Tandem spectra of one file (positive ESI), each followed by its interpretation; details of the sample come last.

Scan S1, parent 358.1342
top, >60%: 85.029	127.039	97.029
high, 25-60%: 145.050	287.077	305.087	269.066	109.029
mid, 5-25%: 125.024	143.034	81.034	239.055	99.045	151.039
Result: Likely formula C12H20O11 ([M+NH4]+, ion C12H24NO11+). RT = 1.0 min.
Peaks: 81.034 C5H5O+; 85.029 C4H5O2+; 97.029 C5H5O2+; 99.045 C5H7O2+; 109.029 C6H5O2+; 125.024 C6H5O3+; 127.039 C6H7O3+; 143.034 C6H7O4+; 145.050 C6H9O4+; 151.039 C8H7O3+; 239.055 C11H11O6+ (CH13NO5 lost); 269.066 C12H13O7+ (H11NO4 lost); 287.077 C12H15O8+ (H9NO3 lost); 305.087 C12H17O9+ (2 H2O + NH3 lost)

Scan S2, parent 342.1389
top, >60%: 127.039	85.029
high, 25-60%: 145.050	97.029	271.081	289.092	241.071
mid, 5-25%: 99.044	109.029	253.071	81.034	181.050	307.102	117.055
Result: Likely formula C12H20O10 ([M+NH4]+, ion C12H24NO10+). RT = 1.1 min.
Peaks: 81.034 C5H5O+; 85.029 C4H5O2+; 97.029 C5H5O2+; 99.044 C5H7O2+; 109.029 C6H5O2+; 117.055 C5H9O3+; 127.039 C6H7O3+; 145.050 C6H9O4+ (C6H15NO6 lost); 181.050 C9H9O4+ (C3H15NO6 lost); 241.071 C11H13O6+ (CH11NO4 lost); 253.071 C12H13O6+ (H11NO4 lost); 271.081 C12H15O7+ (H9NO3 lost); 289.092 C12H17O8+ (2 H2O + NH3 lost); 307.102 C12H19O9+ (H2O + NH3 lost)

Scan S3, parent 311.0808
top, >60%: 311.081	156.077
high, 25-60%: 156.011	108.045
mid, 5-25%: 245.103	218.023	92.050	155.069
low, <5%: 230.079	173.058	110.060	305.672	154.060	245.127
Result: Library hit: Sulfadimethoxine; C12H14N4O4S; [M+H]+; COc1cc(NS(=O)(=O)c2ccc(N)cc2)nc(OC)n1. Compound class: Benzene and substituted derivatives. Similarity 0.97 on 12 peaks. RT = 6.0 min.
Peaks: 92.050 C6H6N+ from *c1ccc(N)cc1; 108.045 C6H6NO+; 110.060 C6H8NO+; 154.060 C6H8N3O2+ from *Nc1cc(OC)nc(OC)n1; 156.011 C6H6NO2S+ from *S(=O)(=O)c1ccc(N)cc1; 156.077 C6H10N3O2+ from *Nc1cc(OC)nc(OC)n1; 218.023 C6H8N3O4S+ from *S(=O)(=O)Nc1cc(OC)nc(OC)n1; 245.103 C12H13N4O2+ (H2O2S lost); 311.081 C12H15N4O4S+ (precursor)

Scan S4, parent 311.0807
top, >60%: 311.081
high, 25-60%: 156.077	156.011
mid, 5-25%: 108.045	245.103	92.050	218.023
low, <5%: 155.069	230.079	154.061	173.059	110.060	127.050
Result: [M+H]+, C12H14N4O4S, O=S(=O)(Nc1cc(OC)nc(OC)n1)c1ccc(N)cc1, Sulfadimethoxine [level 2]. (Benzene and substituted derivatives). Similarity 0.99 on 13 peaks. RT = 6.2 min.
Peaks: 92.050 C6H6N+ from *c1ccc(N)cc1; 108.045 C6H6NO+; 110.060 C6H8NO+; 127.050 C5H7N2O2+ (C7H8N2O2S lost); 154.061 C6H8N3O2+ from *Nc1cc(OC)nc(OC)n1; 156.011 C6H6NO2S+ from *S(=O)(=O)c1ccc(N)cc1; 156.077 C6H10N3O2+ from *Nc1cc(OC)nc(OC)n1; 218.023 C6H8N3O4S+ from *S(=O)(=O)Nc1cc(OC)nc(OC)n1; 245.103 C12H13N4O2+ (H2O2S lost); 311.081 C12H15N4O4S+ (precursor)

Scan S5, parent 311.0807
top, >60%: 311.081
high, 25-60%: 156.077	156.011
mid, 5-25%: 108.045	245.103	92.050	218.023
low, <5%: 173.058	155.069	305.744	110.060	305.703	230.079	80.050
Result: Sulfadimethoxine, C12H14N4O4S, [M+H]+, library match (level 2). SMILES COc1cc(NS(=O)(=O)c2ccc(N)cc2)nc(OC)n1. Compound class: Benzenoids > Benzene and substituted derivatives. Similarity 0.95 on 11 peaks. RT = 6.3 min.
Peaks: 92.050 C6H6N+ from *c1ccc(N)cc1; 108.045 C6H6NO+; 110.060 C6H8NO+; 156.011 C6H6NO2S+ from *S(=O)(=O)c1ccc(N)cc1; 156.077 C6H10N3O2+ from *Nc1cc(OC)nc(OC)n1; 218.023 C6H8N3O4S+ from *S(=O)(=O)Nc1cc(OC)nc(OC)n1; 245.103 C12H13N4O2+ (H2O2S lost); 311.081 C12H15N4O4S+ (precursor)

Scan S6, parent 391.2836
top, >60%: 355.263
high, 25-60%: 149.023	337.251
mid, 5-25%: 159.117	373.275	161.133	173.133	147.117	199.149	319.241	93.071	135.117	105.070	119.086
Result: The ion is C24H39O4+. Likely class: Steroids and steroid derivatives. RT = 6.8 min.
Peaks: 93.071 C7H9+; 105.070 C8H9+; 119.086 C9H11+; 135.117 C10H15+; 147.117 C11H15+; 149.023 C8H5O3+; 159.117 C12H15+; 161.133 C12H17+; 173.133 C13H17+; 199.149 C15H19+ (C9H20O4 lost); 319.241 C24H31+ (H8O4 lost); 337.251 C24H33O+ (3 H2O lost); 355.263 C24H35O2+ (2 H2O lost); 373.275 C24H37O3+ (H2O lost)

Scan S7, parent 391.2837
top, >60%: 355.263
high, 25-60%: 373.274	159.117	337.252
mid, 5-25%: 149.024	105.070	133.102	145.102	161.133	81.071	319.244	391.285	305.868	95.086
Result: The ion is C24H39O4+. Likely class: Steroids and steroid derivatives. RT = 7.0 min.
Peaks: 81.071 C6H9+; 95.086 C7H11+; 105.070 C8H9+; 133.102 C10H13+; 145.102 C11H13+; 149.024 C8H5O3+; 159.117 C12H15+; 161.133 C12H17+; 319.244 C24H31+ (H8O4 lost); 337.252 C24H33O+ (3 H2O lost); 355.263 C24H35O2+ (2 H2O lost); 373.274 C24H37O3+ (H2O lost); 391.285 C24H39O4+ (precursor)

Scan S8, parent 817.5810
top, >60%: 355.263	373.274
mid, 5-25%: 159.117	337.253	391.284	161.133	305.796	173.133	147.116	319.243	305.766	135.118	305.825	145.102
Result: The ion is C48H81O10+. Likely class: Steroids and steroid derivatives. RT = 7.0 min.
Ranked candidates for C24H40O5 [2M+H]+: Muricholic acid, CC(CCC(=O)O)C1CCC2C3C(O)C(O)C4CC(O)CCC4(C)C3CCC12C: 0.30; other: 0.70
Peaks: 135.118 C10H15+; 145.102 C11H13+; 147.116 C11H15+; 159.117 C12H15+; 161.133 C12H17+; 173.133 C13H17+; 319.243 C24H31+; 337.253 C24H33O+; 355.263 C24H35O2+; 373.274 C24H37O3+; 391.284 C24H39O4+

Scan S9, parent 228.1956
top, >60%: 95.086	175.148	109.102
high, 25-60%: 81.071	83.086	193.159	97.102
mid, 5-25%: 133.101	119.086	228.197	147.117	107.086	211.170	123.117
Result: The ion is C13H26NO2+. Likely class: Fatty Acyls. RT = 7.0 min.
Peaks: 81.071 C6H9+ (C7H17NO2 lost); 83.086 C6H11+ (C7H15NO2 lost); 95.086 C7H11+ (C6H15NO2 lost); 97.102 C7H13+ (C6H13NO2 lost); 107.086 C8H11+ (C5H15NO2 lost); 109.102 C8H13+ (C5H13NO2 lost); 119.086 C9H11+ (C4H15NO2 lost); 123.117 C9H15+ (C4H11NO2 lost); 133.101 C10H13+ (C3H13NO2 lost); 147.117 C11H15+ (C2H11NO2 lost); 175.148 C13H19+ (2 H2O + NH3 lost); 193.159 C13H21O+ (H2O + NH3 lost); 211.170 C13H23O2+ (NH3 lost); 228.197 C13H26NO2+ (precursor)

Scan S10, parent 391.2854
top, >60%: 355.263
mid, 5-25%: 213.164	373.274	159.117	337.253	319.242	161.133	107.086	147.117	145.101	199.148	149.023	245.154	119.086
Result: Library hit: cholic acid; C24H40O5; [M+H-H2O]+; C12(C)C(O)CC3C(C(O)CC4CC(O)CCC43C)C1CCC2C(C)CCC(=O)O. (Lipids and lipid-like molecules > Steroids and steroid derivatives). RT = 7.2 min.
Peaks: 107.086 C8H11+; 119.086 C9H11+; 145.101 C11H13+; 147.117 C11H15+; 149.023 C8H5O3+; 159.117 C12H15+; 161.133 C12H17+; 199.148 C15H19+ (C9H20O4 lost); 213.164 C16H21+ (C8H18O4 lost); 245.154 C16H21O2+ (C8H18O2 lost); 319.242 C24H31+ (H8O4 lost); 337.253 C24H33O+ (3 H2O lost); 355.263 C24H35O2+ (2 H2O lost); 373.274 C24H37O3+ (H2O lost)

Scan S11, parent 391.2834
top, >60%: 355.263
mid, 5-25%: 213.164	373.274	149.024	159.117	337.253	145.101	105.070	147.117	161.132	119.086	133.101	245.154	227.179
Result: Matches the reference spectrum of cholic acid. Formula C24H40O5, ion [M+H-H2O]+, structure CC(CCC(=O)O)C1CCC2C3C(O)CC4CC(O)CCC4(C)C3CC(O)C12C. (Lipids and lipid-like molecules / Steroids and steroid derivatives). RT = 7.2 min.
Peaks: 105.070 C8H9+; 119.086 C9H11+; 133.101 C10H13+; 145.101 C11H13+; 147.117 C11H15+; 149.024 C8H5O3+; 159.117 C12H15+; 161.132 C12H17+; 213.164 C16H21+ (C8H18O4 lost); 227.179 C17H23+ (C7H16O4 lost); 245.154 C16H21O2+ (C8H18O2 lost); 337.253 C24H33O+ (3 H2O lost); 355.263 C24H35O2+ (2 H2O lost); 373.274 C24H37O3+ (H2O lost)

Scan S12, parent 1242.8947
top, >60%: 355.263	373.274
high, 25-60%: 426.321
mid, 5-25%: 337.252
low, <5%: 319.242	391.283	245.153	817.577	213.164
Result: No annotation. RT = 7.2 min

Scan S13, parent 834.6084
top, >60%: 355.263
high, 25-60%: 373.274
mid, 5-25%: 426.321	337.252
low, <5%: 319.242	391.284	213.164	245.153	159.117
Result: The ion is C48H84NO10+. RT = 7.2 min.
Peaks: 319.242 C24H31+; 337.252 C24H33O+; 355.263 C24H35O2+; 373.274 C24H37O3+; 426.321 C24H44NO5+

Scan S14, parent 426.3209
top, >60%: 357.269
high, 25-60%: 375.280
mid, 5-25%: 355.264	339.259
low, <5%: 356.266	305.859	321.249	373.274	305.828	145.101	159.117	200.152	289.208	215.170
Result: The ion is C24H44NO5+. Likely class: Steroids and steroid derivatives. RT = 7.3 min.
Peaks: 355.264 C24H35O2+ (H9NO3 lost)

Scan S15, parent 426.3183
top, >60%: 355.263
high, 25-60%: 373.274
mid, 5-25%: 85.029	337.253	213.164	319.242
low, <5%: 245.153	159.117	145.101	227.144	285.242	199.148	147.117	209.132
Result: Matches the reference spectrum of cholic acid. Formula C24H40O5, ion [M+NH4]+, structure CC(CCC(=O)O)C1CCC2C3C(O)CC4CC(O)CCC4(C)C3CC(O)C12C. Belongs to Lipids and lipid-like molecules / Steroids and steroid derivatives. RT = 7.4 min.
Peaks: 145.101 C11H13+; 147.117 C11H15+; 159.117 C12H15+; 199.148 C15H19+; 209.132 C16H17+; 213.164 C16H21+; 227.144 C16H19O+ (C8H25NO4 lost); 337.253 C24H33O+ (H11NO4 lost); 355.263 C24H35O2+ (H9NO3 lost); 373.274 C24H37O3+ (2 H2O + NH3 lost)

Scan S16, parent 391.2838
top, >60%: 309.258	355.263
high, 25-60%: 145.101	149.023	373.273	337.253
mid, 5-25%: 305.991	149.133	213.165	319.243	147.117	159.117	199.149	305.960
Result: C24H38O4, [M+H]+: 12-Ketolithocholic acid or an isomer (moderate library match). CC(CCC(=O)O)C1CCC2C3CCC4CC(O)CCC4(C)C3CC(=O)C12C. (Lipids and lipid-like molecules / Steroids and steroid derivatives). RT = 7.5 min.
Peaks: 145.101 C11H13+; 147.117 C11H15+; 149.023 C8H5O3+; 149.133 C11H17+; 159.117 C12H15+; 199.149 C15H19+ (C9H20O4 lost); 213.165 C16H21+ (C8H18O4 lost); 309.258 C23H33+ (CH6O4 lost); 319.243 C24H31+ (H8O4 lost); 337.253 C24H33O+ (3 H2O lost); 355.263 C24H35O2+ (2 H2O lost); 373.273 C24H37O3+ (H2O lost)

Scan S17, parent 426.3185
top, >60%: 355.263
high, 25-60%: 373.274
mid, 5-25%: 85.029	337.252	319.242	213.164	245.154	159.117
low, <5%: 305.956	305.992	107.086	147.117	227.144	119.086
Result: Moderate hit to cholic acid, CC(CCC(=O)O)C1CCC2C3C(O)CC4CC(O)CCC4(C)C3CC(O)C12C; C24H40O5 as [M+NH4]+. The formula is firmer than the structure. Belongs to Lipids and lipid-like molecules > Steroids and steroid derivatives. RT = 7.6 min.
Peaks: 119.086 C9H11+; 147.117 C11H15+; 159.117 C12H15+; 213.164 C16H21+; 337.252 C24H33O+ (H11NO4 lost); 355.263 C24H35O2+ (H9NO3 lost); 373.274 C24H37O3+ (2 H2O + NH3 lost)

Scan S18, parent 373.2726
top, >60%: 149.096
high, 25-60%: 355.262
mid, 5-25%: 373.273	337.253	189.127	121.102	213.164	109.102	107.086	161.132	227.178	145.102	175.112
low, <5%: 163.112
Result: The ion is C24H37O3+. RT = 7.7 min.
Peaks: 107.086 C8H11+; 109.102 C8H13+; 121.102 C9H13+; 145.102 C11H13+; 149.096 C10H13O+; 161.132 C12H17+; 163.112 C11H15O+; 175.112 C12H15O+ (C12H22O2 lost); 189.127 C13H17O+ (C11H20O2 lost); 213.164 C16H21+ (C8H16O3 lost); 227.178 C17H23+ (C7H14O3 lost); 337.253 C24H33O+ (2 H2O lost); 355.262 C24H35O2+ (H2O lost); 373.273 C24H37O3+ (precursor)

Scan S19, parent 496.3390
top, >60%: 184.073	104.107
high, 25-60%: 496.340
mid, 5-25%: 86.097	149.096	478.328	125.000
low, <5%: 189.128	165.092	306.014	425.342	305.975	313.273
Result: Lipid: LPC 16:0 (C24H50NO7P, [M+H]+). RT = 7.8 min.
Peaks: 86.097 C5H12N+; 104.107 C5H14NO+; 125.000 C2H6O4P+; 149.096 C10H13O+; 184.073 C5H15NO4P+; 189.128 C13H17O+; 478.328 C24H49NO6P+ (H2O lost); 496.340 C24H51NO7P+ (precursor)

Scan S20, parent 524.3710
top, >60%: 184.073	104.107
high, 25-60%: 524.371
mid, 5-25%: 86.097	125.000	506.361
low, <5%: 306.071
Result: [M+H]+ of LPC 18:0, C26H54NO7P (rule-based lipid annotation). RT = 8.1 min.
Peaks: 86.097 C5H12N+; 104.107 C5H14NO+; 125.000 C2H6O4P+; 184.073 C5H15NO4P+; 506.361 C26H53NO6P+ (H2O lost); 524.371 C26H55NO7P+ (precursor)

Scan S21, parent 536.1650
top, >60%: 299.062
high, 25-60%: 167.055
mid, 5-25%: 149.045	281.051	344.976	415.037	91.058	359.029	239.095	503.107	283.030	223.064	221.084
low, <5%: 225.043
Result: No confident match or formula. RT = 8.5 min

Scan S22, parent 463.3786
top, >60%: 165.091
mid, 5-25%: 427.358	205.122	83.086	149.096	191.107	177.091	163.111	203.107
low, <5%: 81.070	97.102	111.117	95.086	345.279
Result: Likely formula C29H50O4 ([M+H]+, ion C29H51O4+). Likely class: Prenol lipids. RT = 8.7 min.
Ranked candidates for C29H50O4 [M+H]+: Cc1c(C)c2c(c(C)c1O)CCC(C)(CCCC(C)CCCC(C)(O)CCCC(C)(C)O)O2: 0.24; Cc1c(C)c2c(c(C)c1O)CCC(C)(CCCC(C)CC(O)CC(C)CCCC(C)(C)O)O2: 0.09; other: 0.67
Peaks: 81.070 C6H9+; 83.086 C6H11+; 149.096 C10H13O+; 163.111 C11H15O+; 165.091 C10H13O2+; 177.091 C11H13O2+; 191.107 C12H15O2+; 203.107 C13H15O2+; 205.122 C13H17O2+; 427.358 C29H47O2+ (2 H2O lost)

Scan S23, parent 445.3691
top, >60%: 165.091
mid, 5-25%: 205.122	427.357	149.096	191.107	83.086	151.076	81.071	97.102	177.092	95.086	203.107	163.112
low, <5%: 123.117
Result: The ion is C29H49O3+. Likely class: Prenol lipids. RT = 8.7 min.
Peaks: 81.071 C6H9+; 83.086 C6H11+; 95.086 C7H11+; 97.102 C7H13+; 123.117 C9H15+; 149.096 C10H13O+; 151.076 C9H11O2+; 163.112 C11H15O+; 165.091 C10H13O2+; 177.092 C11H13O2+; 191.107 C12H15O2+; 203.107 C13H15O2+; 205.122 C13H17O2+; 427.357 C29H47O2+ (H2O lost)

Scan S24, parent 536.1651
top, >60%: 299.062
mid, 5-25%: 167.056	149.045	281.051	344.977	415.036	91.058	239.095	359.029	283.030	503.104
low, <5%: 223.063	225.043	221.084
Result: Unassigned. RT = 8.7 min

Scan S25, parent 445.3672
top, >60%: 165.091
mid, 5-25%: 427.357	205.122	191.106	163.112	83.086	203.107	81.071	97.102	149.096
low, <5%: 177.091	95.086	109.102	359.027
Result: The ion is C29H49O3+. Likely class: Prenol lipids. RT = 9.4 min.
Peaks: 81.071 C6H9+; 83.086 C6H11+; 95.086 C7H11+; 97.102 C7H13+; 149.096 C10H13O+; 163.112 C11H15O+; 165.091 C10H13O2+; 177.091 C11H13O2+; 191.106 C12H15O2+; 203.107 C13H15O2+; 205.122 C13H17O2+; 427.357 C29H47O2+ (H2O lost)

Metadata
Sample origin: Mus musculus
MS platform: Q Exactive
This injection: time: day 54; extract: methanol-water (4:1); material: feces; method: C18 reverse phase, positive ESI, Q Exactive; treatment: iron-deficient diet; health: healthy
Data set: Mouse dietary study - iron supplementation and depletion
Tags: Dietary study, iron, metals
